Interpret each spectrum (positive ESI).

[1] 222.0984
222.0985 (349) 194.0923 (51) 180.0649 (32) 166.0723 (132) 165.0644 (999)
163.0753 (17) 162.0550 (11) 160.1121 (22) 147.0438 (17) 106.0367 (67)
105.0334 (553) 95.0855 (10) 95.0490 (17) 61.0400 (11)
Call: Ion formula C9H12N5O2+; adduct and structure open. Class: Pteridines and derivatives. It comes off at 1.3 min.
Assigned peaks: 222.0985: C9H12N5O2+ (precursor); 166.0723: C6H8N5O+ (C3H4O lost); 165.0644: C6H7N5O+•

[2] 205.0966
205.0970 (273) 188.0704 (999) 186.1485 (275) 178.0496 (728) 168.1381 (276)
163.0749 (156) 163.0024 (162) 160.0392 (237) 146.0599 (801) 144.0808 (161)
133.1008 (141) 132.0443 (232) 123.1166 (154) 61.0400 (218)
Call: Ion formula C11H13N2O2+; adduct and structure open. It comes off at 1.3 min.
Structure candidates for C11H12N2O2 [M+H]+, most likely first: 26% Tryptophan, NC(Cc1c[nH]c2ccccc12)C(=O)O; 74% other
Assigned peaks: 205.0970: C11H13N2O2+ (precursor); 188.0704: C11H10NO2+ (NH3 lost); 163.0749: C10H11O2+ (CH2N2 lost); 160.0392: C9H6NO2+ (C2H7N lost); 146.0599: C9H8NO+ (C2H5NO lost); 144.0808: C10H10N+ (CH3NO2 lost); 133.1008: C10H13+ (CN2O2 lost); 132.0443: C8H6NO+ (C3H7NO lost)

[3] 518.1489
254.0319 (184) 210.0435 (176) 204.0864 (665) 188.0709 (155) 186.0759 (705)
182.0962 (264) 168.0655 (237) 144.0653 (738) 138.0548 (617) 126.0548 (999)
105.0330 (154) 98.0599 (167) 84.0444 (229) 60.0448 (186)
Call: Ion formula C21H28NO14+; adduct and structure open. Class: Organooxygen compounds. It comes off at 1.3 min.
Assigned peaks: 204.0864: C8H14NO5+; 188.0709: C11H10NO2+; 186.0759: C8H12NO4+; 182.0962: C13H12N+; 168.0655: C8H10NO3+; 144.0653: C6H10NO3+; 138.0548: C7H8NO2+; 126.0548: C6H8NO2+; 105.0330: C7H5O+; 98.0599: C5H8NO+; 84.0444: C4H6NO+; 60.0448: C2H6NO+

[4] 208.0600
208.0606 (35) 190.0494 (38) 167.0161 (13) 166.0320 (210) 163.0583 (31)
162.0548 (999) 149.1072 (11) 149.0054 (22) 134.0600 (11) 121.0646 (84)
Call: C10H10NO4+; most likely C10H9NO4 as [M+H]+. No structure assigned. It comes off at 1.3 min.
Assigned peaks: 208.0606: C10H10NO4+ (precursor); 162.0548: C9H8NO2+ (CH2O2 lost); 121.0646: C8H9O+ (C2HNO3 lost)

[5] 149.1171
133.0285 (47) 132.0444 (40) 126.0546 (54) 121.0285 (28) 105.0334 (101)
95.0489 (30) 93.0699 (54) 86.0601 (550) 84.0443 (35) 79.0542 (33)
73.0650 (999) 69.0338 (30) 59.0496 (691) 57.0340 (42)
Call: C7H17O3+; most likely C7H16O3 as [M+H]+. No structure assigned. Class: Organooxygen compounds. It comes off at 1.4 min.
Assigned peaks: 73.0650: C4H9O+ (C3H8O2 lost); 59.0496: C3H7O+ (C4H10O2 lost); 57.0340: C3H5O+ (C4H12O2 lost)

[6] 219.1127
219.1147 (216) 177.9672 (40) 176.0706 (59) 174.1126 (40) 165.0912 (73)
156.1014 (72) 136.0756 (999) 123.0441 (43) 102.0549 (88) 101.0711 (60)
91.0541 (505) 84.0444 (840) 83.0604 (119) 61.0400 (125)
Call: C12H15N2O2+; most likely C12H14N2O2 as [M+H]+. No structure assigned. It comes off at 1.5 min.
Assigned peaks: 219.1147: C12H15N2O2+ (precursor); 176.0706: C10H10NO2+ (C2H5N lost); 165.0912: C10H13O2+ (C2H2N2 lost); 136.0756: C8H10NO+ (C4H5NO lost); 123.0441: C7H7O2+ (C5H8N2 lost); 102.0549: C4H8NO2+ (C8H7N lost); 101.0711: C4H9N2O+ (C8H6O lost); 91.0541: C7H7+ (C5H8N2O2 lost); 84.0444: C4H6NO+ (C8H9NO lost); 83.0604: C4H7N2+ (C8H8O2 lost)

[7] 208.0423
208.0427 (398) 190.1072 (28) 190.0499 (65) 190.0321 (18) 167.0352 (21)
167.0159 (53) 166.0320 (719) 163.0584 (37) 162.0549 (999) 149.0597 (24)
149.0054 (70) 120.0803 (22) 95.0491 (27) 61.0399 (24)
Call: Best ion formula, uncertain: C10H10NO2S+. It comes off at 1.6 min.
Assigned peaks: 208.0427: C10H10NO2S+ (precursor); 167.0159: C8H7O2S+ (C2H3N lost); 166.0320: C8H8NOS+ (C2H2O lost); 162.0549: C9H8NO2+ (CH2S lost); 149.0054: C8H5OS+ (C2H5NO lost)

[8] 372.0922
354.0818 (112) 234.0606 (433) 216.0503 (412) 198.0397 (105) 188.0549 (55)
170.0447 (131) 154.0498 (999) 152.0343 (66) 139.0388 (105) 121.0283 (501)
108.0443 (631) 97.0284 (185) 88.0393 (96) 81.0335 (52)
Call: Ion formula C15H18NO10+; adduct and structure open. It comes off at 1.6 min.
Assigned peaks: 354.0818: C15H16NO9+ (H2O lost); 234.0606: C8H12NO7+ (C7H6O3 lost); 216.0503: C8H10NO6+ (C7H8O4 lost); 198.0397: C8H8NO5+ (C7H10O5 lost); 188.0549: C7H10NO5+ (C8H8O5 lost); 170.0447: C7H8NO4+; 154.0498: C7H8NO3+; 152.0343: C7H6NO3+; 139.0388: C7H7O3+; 121.0283: C7H5O2+; 108.0443: C6H6NO+; 97.0284: C5H5O2+; 88.0393: C3H6NO2+; 81.0335: C5H5O+

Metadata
Organism: Homo sapiens
Acquired on: Q Exactive
Method: C18 RP-UHPLC, positive mode, Q Exactive
Material: urine
Clinical group: type 1 diabetes, overweight
Title: IIN - Seed Urine Data
